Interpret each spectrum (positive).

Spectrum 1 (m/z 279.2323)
**abundant, over 25%** 95.0857 [C7H11+ loss of C11H20O2], 81.0701 [C6H9+ loss of C12H22O2], 109.1013 [C8H13+ loss of C10H18O2], 149.0236, 123.1169 [C9H15+ loss of C9H16O2], 279.2319 [precursor], 90.9766
**less abundant, 5 to 25%** 137.1326 [C10H17+ loss of C8H14O2], 93.0701 [C7H9+ loss of C11H22O2], 219.0576
Annotation: Ion formula C18H31O2+; adduct and structure open. Likely class: Fatty Acyls. tR 435 s.

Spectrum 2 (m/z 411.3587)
**abundant, over 25%** 393.3483 [C24H45N2O2+ loss of H2O]
**less abundant, 5 to 25%** 308.2956 [C20H38NO+ loss of C4H9NO2], 336.2903 [C21H38NO2+ loss of C3H9NO], 86.0603 [C4H8NO+], 155.1183 [C8H15N2O+], 116.0706 [C5H10NO2+], 173.1295 [C8H17N2O2+]
**low abundance, up to 5%** 354.2991, 80.9481, 306.7821
Annotation: Ion formula C24H47N2O3+; adduct and structure open. Likely class: Carboxylic acids and derivatives. tR 436 s.

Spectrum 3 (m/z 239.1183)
**abundant, over 25%** 239.1182 [precursor], 146.0602 [C9H8NO+ loss of C6H7N]
**less abundant, 5 to 25%** 147.0680 [C9H9NO+•], 198.0918 [C13H12NO+ loss of C2H3N], 211.1232 [C14H15N2+ loss of CO], 224.0943 [C14H12N2O+•], 118.0654 [C8H8N+ loss of C7H7NO]
**low abundance, up to 5%** 160.0755 [C10H10NO+ loss of C5H5N], 80.0497 [C5H6N+ loss of C10H9NO], 222.0917 [C15H12NO+ loss of NH3]
Annotation: Ion formula C15H15N2O+; adduct and structure open. tR 443 s.

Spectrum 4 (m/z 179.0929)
**abundant, over 25%** 137.0823 [C6H9N4+ loss of C2H2O]
**less abundant, 5 to 25%** 179.0929 [precursor], 95.0605 [C5H7N2+ loss of C3H4N2O], 138.1026, 120.0557 [C6H6N3+ loss of C2H5NO]
**low abundance, up to 5%** 161.0824 [C8H9N4+ loss of H2O], 110.0714 [C5H8N3+ loss of C3H3NO], 136.0872 [C7H10N3+ loss of HNCO], 138.0665 [C6H8N3O+ loss of C2H3N], 162.1027
Annotation: Ion formula C8H11N4O+; adduct and structure open. tR 456 s.

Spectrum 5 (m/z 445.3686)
**abundant, over 25%** 165.0913 [C10H13O2+]
**less abundant, 5 to 25%** 427.3567 [C29H47O2+ loss of H2O], 205.1229 [C13H17O2+], 83.0857 [C6H11+], 191.1074 [C12H15O2+], 149.0963 [C10H13O+], 177.0914 [C11H13O2+], 97.1013 [C7H13+], 203.1069 [C13H15O2+], 163.1123 [C11H15O+]
Annotation: Ion formula C29H49O3+; adduct and structure open. Likely class: Prenol lipids. tR 455 s.

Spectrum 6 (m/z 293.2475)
**abundant, over 25%** 95.0857 [C7H11+ loss of C12H22O2], 81.0702 [C6H9+], 109.1014 [C8H13+ loss of C11H20O2], 123.1169 [C9H15+ loss of C10H18O2]
**less abundant, 5 to 25%** 293.2469 [precursor], 137.1328 [C10H17+ loss of C9H16O2], 243.2110 [C18H27+ loss of CH6O2], 261.2216 [C18H29O+ loss of CH4O], 173.1326, 184.8880
Annotation: C19H33O2+; most likely C19H32O2 as [M+H]+. No structure assigned. Likely class: Fatty Acyls. tR 427 s.

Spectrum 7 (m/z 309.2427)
**abundant, over 25%** 277.2165 [C18H29O2+ loss of CH4O], 151.1119 [C10H15O+ loss of C9H18O2], 93.0700 [C7H9+]
**less abundant, 5 to 25%** 107.0856 [C8H11+], 81.0701 [C6H9+], 179.1432 [C12H19O+ loss of C7H14O2], 95.0492 [C6H7O+], 161.1326 [C12H17+ loss of C7H16O3], 79.0545 [C6H7+], 133.1013 [C10H13+ loss of C9H20O3]
Annotation: Ion formula C19H33O3+; adduct and structure open. Likely class: Fatty Acyls. tR 440 s.

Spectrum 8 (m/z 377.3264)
**abundant, over 25%** 89.0599, 195.1227 [C8H19O5+ loss of C13H26], 133.0860
**less abundant, 5 to 25%** 107.0705 [C4H11O3+], 133.0767, 177.1127, 151.0965 [C6H15O4+]
**low abundance, up to 5%** 201.2475, 92.9622
Annotation: C21H45O5+; most likely C21H44O5 as [M+H]+. No structure assigned. Likely class: Organooxygen compounds. tR 434 s.
Possible structures for C21H44O5 [M+H]+ (probability): 2-[2-[2-(2-tridecoxyethoxy)ethoxy]ethoxy]ethanol, CCCCCCCCCCCCCOCCOCCOCCOCCO (46%); 2-[2-[2-[2-(11-methyldodecoxy)ethoxy]ethoxy]ethoxy]ethanol, CC(C)CCCCCCCCCCOCCOCCOCCOCCO (3%); other (51%)

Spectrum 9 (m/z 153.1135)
**abundant, over 25%** 112.0870 [C5H10N3+ loss of C2H3N], 153.1136 [precursor], 111.0794, 110.0714 [C5H8N3+ loss of C2H5N], 136.0870 [C7H10N3+ loss of NH3], 111.0916 [C6H11N2+ loss of CH2N2]
**less abundant, 5 to 25%** 95.0605 [C5H7N2+ loss of C2H6N2], 85.0762 [C4H9N2+ loss of C3H4N2], 109.0762 [C6H9N2+ loss of CH4N2]
**low abundance, up to 5%** 126.1028 [C6H12N3+ loss of HCN]
Annotation: Ion formula C7H13N4+; adduct and structure open. tR 458 s.

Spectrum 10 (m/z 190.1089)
**abundant, over 25%** 149.0823 [C7H9N4+ loss of C2H3N], 190.1086 [precursor]
**less abundant, 5 to 25%** 150.0901 [C7H10N4+•], 80.0498 [C5H6N+ loss of C4H6N4], 173.0826 [C9H9N4+ loss of NH3], 148.0868 [C8H10N3+ loss of CH2N2], 124.0871 [C6H10N3+ loss of C3H2N2], 122.0715 [C6H8N3+ loss of C3H4N2], 108.0561 [C5H6N3+ loss of C4H6N2], 163.0978 [C8H11N4+ loss of HCN]
Annotation: Ion formula C9H12N5+; adduct and structure open. tR 456 s.

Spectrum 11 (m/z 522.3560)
**abundant, over 25%** 184.0736 [C5H15NO4P+], 104.1072 [C5H14NO+]
**less abundant, 5 to 25%** 522.3561 [precursor], 86.0967 [C5H12N+], 504.3468 [C26H51NO6P+ loss of H2O], 125.0002 [C2H6O4P+]
Annotation: Fragments are those of a lysophosphatidylcholine. Mass fits LPC 18:1, C26H52NO7P, as [M+H]+. tR 375 s.

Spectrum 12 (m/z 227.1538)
**abundant, over 25%** 184.0997 [C12H12N2+•], 90.9768
**less abundant, 5 to 25%** 227.1527 [precursor], 212.1266, 185.1080 [C12H13N2+ loss of C3H6]
**low abundance, up to 5%** 186.0772, 158.9641, 161.0822, 159.0668
Annotation: N-Isopropyl-N-phenyl-p-phenylenediamine, CC(C)Nc1ccc(Nc2ccccc2)cc1; C15H18N2, [M+H]+. No standard was run. Likely class: Organonitrogen compounds. tR 473 s.
Possible structures for C15H18N2 [M+H]+ (probability): N-Isopropyl-N-phenyl-p-phenylenediamine, CC(C)Nc1ccc(Nc2ccccc2)cc1 (99%); other (1%)

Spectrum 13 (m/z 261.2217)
**abundant, over 25%** 261.2213 [precursor], 243.2116 [C18H27+ loss of H2O], 121.1015 [C9H13+ loss of C9H16O], 135.1165 [C10H15+ loss of C8H14O]
**less abundant, 5 to 25%** 95.0857 [C7H11+ loss of C11H18O], 81.0702 [C6H9+ loss of C12H20O], 147.1168 [C11H15+ loss of C7H14O], 161.1327 [C12H17+ loss of C6H12O], 107.0858 [C8H11+ loss of C10H18O], 131.0855 [C10H11+ loss of C8H18O]
Annotation: Ion formula C18H29O+; adduct and structure open. tR 364 s.

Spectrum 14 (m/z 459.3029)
**abundant, over 25%** 347.1775 [C20H28O3P+ loss of C8H16], 291.1148 [C16H20O3P+ loss of C12H24], 235.0521 [C12H12O3P+]
**less abundant, 5 to 25%** 403.2400 [C24H36O3P+ loss of C4H8]
**low abundance, up to 5%** 95.0492
Annotation: Ion formula C28H44O3P+; adduct and structure open. Likely class: Benzene and substituted derivatives. tR 472 s.

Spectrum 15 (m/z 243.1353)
**abundant, over 25%** 202.1088 [C10H12N5+ loss of C2H3N], 161.0824 [C8H9N4+ loss of C4H6N2], 220.1196
**less abundant, 5 to 25%** 243.1361 [precursor], 179.0928, 200.0942 [C10H10N5+ loss of C2H5N], 120.0556 [C6H6N3+ loss of C6H9N3]
**low abundance, up to 5%** 134.0717, 122.0715, 175.0980
Annotation: Ion formula C12H15N6+; adduct and structure open. Another ion of the same compound would help confirm this. tR 463 s.

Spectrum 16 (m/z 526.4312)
**abundant, over 25%** 89.0598, 133.0860, 327.2019 [C14H31O8+ loss of C13H29N]
**less abundant, 5 to 25%** 177.1124
**low abundance, up to 5%** 283.1759 [C12H27O7+], 221.1386, 87.0442, 239.1521, 195.1221, 284.9495
Annotation: C27H60NO8+; most likely C27H56O8 as [M+NH4]+. No structure assigned. Likely class: Organooxygen compounds. tR 429 s.
Possible structures for C27H56O8 [M+NH4]+ (probability): CCCCCCCCCCCCCOCCOCCOCCOCCOCCOCCOCCO (19%); CCCCCCCCCCCC(C)OCCOCCOCCOCCOCCOCCOCCO (in silico) (10%); other (71%)

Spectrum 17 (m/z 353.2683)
**abundant, over 25%** 353.2668 [precursor], 261.2217 [C18H29O+ loss of C3H8O3], 81.0701 [C6H9+], 95.0855 [C7H11+], 80.9482
**less abundant, 5 to 25%** 90.9767, 243.2114 [C18H27+ loss of C3H10O4], 109.1011 [C8H13+], 107.0859 [C8H11+], 121.1012 [C9H13+]
Annotation: [M+H]+ of C21H36O4. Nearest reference: MG 18:3; the fit is partial. Class: monoacylglycerol. tR 404 s.

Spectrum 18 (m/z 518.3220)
**abundant, over 25%** 104.1071 [C5H14NO+], 459.2488 [C21H41NaO7P+ loss of C3H9N]
**less abundant, 5 to 25%** 518.3221 [precursor], 146.9819 [C2H5NaO4P+], 86.0967 [C5H12N+], 313.2742 [C19H37O3+]
Annotation: [M+Na]+ of LPC 16:0, C24H50NO7P; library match, given at the level the spectrum supports. The spectrum gives chain length, not branching or attachment site. (lysophosphatidylcholine). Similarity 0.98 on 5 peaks. tR 354 s.

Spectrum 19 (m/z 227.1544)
**abundant, over 25%** 184.0997 [C12H12N2+•]
**less abundant, 5 to 25%** 227.1539 [precursor], 90.9768, 185.1077 [C12H13N2+ loss of C3H6]
**low abundance, up to 5%** 212.1262
Annotation: N-Isopropyl-N-phenyl-p-phenylenediamine, CC(C)Nc1ccc(Nc2ccccc2)cc1; C15H18N2, [M+H]+. No standard was run. Likely class: Organonitrogen compounds. tR 451 s.
Possible structures for C15H18N2 [M+H]+ (probability): N-Isopropyl-N-phenyl-p-phenylenediamine, CC(C)Nc1ccc(Nc2ccccc2)cc1 (98%); other (2%)

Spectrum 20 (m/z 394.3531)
**abundant, over 25%** 195.1230 [C8H19O5+ loss of C13H29N], 89.0599, 133.0861
**less abundant, 5 to 25%** 177.1125, 151.0968 [C6H15O4+], 394.3482, 107.0705 [C4H11O3+]
Annotation: C21H48NO5+; most likely C21H44O5 as [M+NH4]+. No structure assigned. Likely class: Organooxygen compounds. tR 435 s.
Possible structures for C21H44O5 [M+NH4]+ (probability): 2-[2-[2-(2-tridecoxyethoxy)ethoxy]ethoxy]ethanol, CCCCCCCCCCCCCOCCOCCOCCOCCO (13%); 2-[2-[2-(2-tridecan-7-yloxyethoxy)ethoxy]ethoxy]ethanol, CCCCCCC(CCCCCC)OCCOCCOCCOCCO (6%); CCCCCCCCCCCC(C)OCCOCCOCCOCCO (in silico) (4%); other (77%)

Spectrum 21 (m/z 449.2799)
**abundant, over 25%** 431.2700 [C28H35N2O2+ loss of H2O], 449.2803 [precursor]
**less abundant, 5 to 25%** 401.2227 [C26H29N2O2+ loss of C2H8O], 216.1385 [C14H18NO+], 188.1068 [C12H14NO+], 258.1854 [C17H24NO+ loss of C11H13NO2]
**low abundance, up to 5%** 202.1230 [C13H16NO+], 416.2437, 387.2081, 375.2072
Annotation: Ion formula C28H37N2O3+; adduct and structure open. tR 434 s.

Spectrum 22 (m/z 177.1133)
**abundant, over 25%** 177.1134 [precursor], 136.0878 [C7H10N3+ loss of C2H3N], 95.0607 [C5H7N2+ loss of C4H6N2], 122.0714 [C6H8N3+ loss of C3H5N]
**less abundant, 5 to 25%** 135.0767, 97.0762 [C5H9N2+ loss of C4H4N2], 134.0713 [C7H8N3+ loss of C2H5N], 109.0766 [C6H9N2+ loss of C3H4N2], 150.1026 [C8H12N3+ loss of HCN], 83.0608 [C4H7N2+ loss of C5H6N2]
Annotation: Ion formula C9H13N4+; adduct and structure open. tR 470 s.

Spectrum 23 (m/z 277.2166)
**abundant, over 25%** 277.2166 [precursor], 179.1432 [C12H19O+ loss of C6H10O], 93.0700 [C7H9+ loss of C11H20O2], 135.1170 [C10H15+ loss of C8H14O2], 81.0701 [C6H9+ loss of C12H20O2], 121.1013 [C9H13+ loss of C9H16O2], 107.0857 [C8H11+ loss of C10H18O2], 79.0545 [C6H7+ loss of C12H22O2], 95.0857 [C7H11+ loss of C11H18O2]
**less abundant, 5 to 25%** 151.1120 [C10H15O+ loss of C8H14O]
Annotation: Ion formula C18H29O2+; adduct and structure open. tR 381 s.

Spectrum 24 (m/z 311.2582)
**abundant, over 25%** 95.0856 [C7H11+], 81.0702 [C6H9+], 109.1014 [C8H13+], 121.1013 [C9H13+ loss of C10H22O3], 279.2323 [C18H31O2+ loss of CH4O]
**less abundant, 5 to 25%** 123.1171 [C9H15+ loss of C10H20O3], 261.2214 [C18H29O+ loss of CH6O2], 135.1172 [C10H15+ loss of C9H20O3], 161.1328 [C12H17+ loss of C7H18O3], 147.1170 [C11H15+ loss of C8H20O3]
Annotation: Ion formula C19H35O3+; adduct and structure open. tR 362 s.

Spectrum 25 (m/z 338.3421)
**abundant, over 25%** 338.3423 [precursor], 97.1013 [C7H13+], 83.0858 [C6H11+], 321.3156 [C22H41O+ loss of NH3], 303.3048 [C22H39+ loss of H2O + NH3], 95.0856 [C7H11+], 81.0702 [C6H9+]
**less abundant, 5 to 25%** 135.1169 [C10H15+], 121.1013 [C9H13+], 109.1014 [C8H13+]
Annotation: C22H44NO+; most likely C22H43NO as [M+H]+. No structure assigned. Likely class: Fatty Acyls. tR 427 s.

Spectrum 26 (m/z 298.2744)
**abundant, over 25%** 298.2744 [precursor], 281.2479 [C18H33O2+ loss of NH3]
**less abundant, 5 to 25%** 121.1014 [C9H13+ loss of C9H23NO2], 81.0701 [C6H9+], 83.0857 [C6H11+], 135.1167 [C10H15+ loss of C8H21NO2], 97.1015 [C7H13+], 95.0859 [C7H11+], 280.2628, 291.0390
Annotation: Ion formula C18H36NO2+; adduct and structure open. Likely class: Organonitrogen compounds. tR 392 s.

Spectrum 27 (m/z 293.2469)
**abundant, over 25%** 95.0856 [C7H11+ loss of C12H22O2], 81.0701 [C6H9+], 109.1014 [C8H13+ loss of C11H20O2], 123.1172 [C9H15+ loss of C10H18O2], 147.1167 [C11H15+ loss of C8H18O2], 243.2111 [C18H27+ loss of CH6O2]
**less abundant, 5 to 25%** 121.1015 [C9H13+ loss of C10H20O2], 133.1015 [C10H13+ loss of C9H20O2], 275.2012, 93.0697 [C7H9+]
Annotation: C19H33O2+; most likely C19H32O2 as [M+H]+. No structure assigned. Likely class: Fatty Acyls. tR 363 s.

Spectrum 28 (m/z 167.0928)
**abundant, over 25%** 125.0823 [C5H9N4+ loss of C2H2O]
**less abundant, 5 to 25%** 167.0928 [precursor], 150.1028, 109.0762 [C6H9N2+ loss of CH2N2O]
**low abundance, up to 5%** 124.0870 [C6H10N3+ loss of HNCO], 111.0918, 126.1026
Annotation: C7H11N4O+; most likely C7H10N4O as [M+H]+. No structure assigned. Likely class: Organonitrogen compounds. tR 455 s.
Possible structures for C7H10N4O [M+H]+ (probability): CC(=O)Nc1nc(C)nc(C)n1 (in silico) (6%); CC(=O)Nc1nnc(C)c(C)n1 (in silico) (5%); N-[6-(methylamino)pyrimidin-4-yl]acetamide, CNc1cc(NC(C)=O)ncn1 (4%); other (85%)

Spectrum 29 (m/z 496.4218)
**abundant, over 25%** 89.0598, 133.0860, 283.1755 [C12H27O7+]
**less abundant, 5 to 25%** 177.1125
**low abundance, up to 5%** 87.0443, 195.1227, 239.1487
Annotation: C26H58NO7+; most likely C26H54O7 as [M+NH4]+. No structure assigned. Likely class: Organooxygen compounds. tR 445 s.
Possible structures for C26H54O7 [M+NH4]+ (probability): 3,6,9,12,15,18-Hexaoxadotriacontan-1-ol, CCCCCCCCCCCCCCOCCOCCOCCOCCOCCOCCO (30%); CCCCCCCCCCCCC(C)OCCOCCOCCOCCOCCOCCO (in silico) (7%); other (63%)

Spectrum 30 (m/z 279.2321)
**abundant, over 25%** 81.0702 [C6H9+ loss of C12H22O2], 95.0857 [C7H11+ loss of C11H20O2], 279.2321 [precursor], 109.1014 [C8H13+ loss of C10H18O2], 123.1168 [C9H15+ loss of C9H16O2]
**less abundant, 5 to 25%** 121.1015 [C9H13+ loss of C9H18O2], 137.1326 [C10H17+ loss of C8H14O2], 80.9481, 261.2217 [C18H29O+ loss of H2O], 107.0857 [C8H11+ loss of C10H20O2]
Annotation: [M+H]+ of FA 18:3, C18H30O2; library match, given at the level the spectrum supports. (fatty acid). tR 367 s.

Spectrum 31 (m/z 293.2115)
**abundant, over 25%** 219.1747 [C15H23O+ loss of C3H6O2], 275.2009 [C18H27O2+ loss of H2O]
**less abundant, 5 to 25%** 293.2117 [precursor], 133.1013 [C10H13+ loss of C8H16O3], 119.0856 [C9H11+ loss of C9H18O3], 93.0701 [C7H9+], 81.0701 [C6H9+], 107.0857 [C8H11+ loss of C10H18O3], 91.0544 [C7H7+], 105.0702 [C8H9+ loss of C10H20O3]
Annotation: Ion formula C18H29O3+; adduct and structure open. tR 357 s.

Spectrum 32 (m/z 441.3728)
**abundant, over 25%** 95.0857 [C7H11+], 109.1014 [C8H13+], 163.1483 [C12H19+], 121.1013 [C9H13+], 423.3625 [C30H47O+ loss of H2O], 203.1798 [C15H23+], 135.1170 [C10H15+], 107.0857 [C8H11+], 161.1327 [C12H17+], 229.1953 [C17H25+]
Annotation: Ion formula C30H49O2+; adduct and structure open. Likely class: Prenol lipids. tR 429 s.

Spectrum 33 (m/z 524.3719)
**abundant, over 25%** 184.0736 [C5H15NO4P+], 104.1071 [C5H14NO+]
**less abundant, 5 to 25%** 524.3715 [precursor], 86.0966 [C5H12N+], 506.3604 [C26H53NO6P+ loss of H2O], 125.0001 [C2H6O4P+]
Annotation: lysophosphatidylcholine; LPC 18:0; C26H54NO7P; [M+H]+. The spectrum gives chain length, not branching or attachment site. tR 412 s.

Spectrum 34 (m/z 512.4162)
**abundant, over 25%** 89.0599 [C4H9O2+], 133.0861 [C6H13O3+], 327.2020 [C14H31O8+ loss of C12H27N]
**less abundant, 5 to 25%** 177.1128 [C8H17O4+], 340.2930
**low abundance, up to 5%** 451.2585, 239.1497 [C10H23O6+], 283.1760 [C12H27O7+], 221.1376, 87.0446
Annotation: C26H58NO8+; most likely C26H54O8 as [M+NH4]+. No structure assigned. Likely class: Organooxygen compounds. tR 406 s.
Possible structures for C26H54O8 [M+NH4]+ (probability): Dodecylheptaglycol, CCCCCCCCCCCCOCCOCCOCCOCCOCCOCCOCCO (30%); CCCCCCCCCCC(C)OCCOCCOCCOCCOCCOCCOCCO (in silico) (5%); other (65%)

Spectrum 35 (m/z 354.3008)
**abundant, over 25%** 277.2167 [C18H29O2+ loss of C3H11NO], 179.1432 [C12H19O+ loss of C9H21NO2], 309.2423 [C19H33O3+ loss of C2H7N]
**less abundant, 5 to 25%** 135.1170 [C10H15+], 81.0702 [C6H9+], 151.1122 [C10H15O+], 121.1014 [C9H13+], 107.0858 [C8H11+], 95.0857 [C7H11+], 105.0701 [C8H9+]
Annotation: Ion formula C21H40NO3+; adduct and structure open. tR 438 s.

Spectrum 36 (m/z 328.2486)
**abundant, over 25%** 133.1014 [C10H13+ loss of C8H21NO4], 293.2116 [C18H29O3+ loss of H2O + NH3], 275.2009 [C18H27O2+ loss of 2 H2O + NH3], 109.1014 [C8H13+], 151.1119 [C10H15O+ loss of C8H19NO3], 107.0857 [C8H11+], 81.0701 [C6H9+], 95.0857 [C7H11+], 125.0964 [C8H13O+], 137.0965 [C9H13O+ loss of C9H21NO3]
Annotation: Ion formula C18H34NO4+; adduct and structure open. tR 353 s.

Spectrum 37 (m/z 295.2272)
**abundant, over 25%** 179.1433 [C12H19O+ loss of C6H12O2], 277.2166 [C18H29O2+ loss of H2O], 93.0700 [C7H9+], 135.1170 [C10H15+ loss of C8H16O3], 81.0701 [C6H9+], 121.1013 [C9H13+ loss of C9H18O3], 107.0857 [C8H11+ loss of C10H20O3], 151.1120 [C10H15O+ loss of C8H16O2]
**less abundant, 5 to 25%** 99.0806 [C6H11O+ loss of C12H20O2], 95.0857 [C7H11+]
Annotation: Lipid FA 18:3;O (C18H30O3, [M+H]+), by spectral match. (fatty acid). tR 382 s.

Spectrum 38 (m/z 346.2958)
**abundant, over 25%** 95.0857 [C7H11+], 81.0702 [C6H9+], 109.1014 [C8H13+], 279.2323 [C18H31O2+ loss of CH9NO2], 123.1170 [C9H15+], 261.2218 [C18H29O+ loss of CH11NO3], 121.1014 [C9H13+], 135.1170 [C10H15+], 161.1327 [C12H17+ loss of C7H23NO4], 243.2111 [C18H27+ loss of CH13NO4]
Annotation: C19H40NO4+; most likely C19H36O4 as [M+NH4]+. No structure assigned. tR 363 s.

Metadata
Organism: Mus musculus
Instrument: Q Exactive
Material: feces
Extract: 50% methanol in water
Method: LC-MS/MS positive mode, Q Exactive, C18
Project: Sex differences in HCC mouse fecal
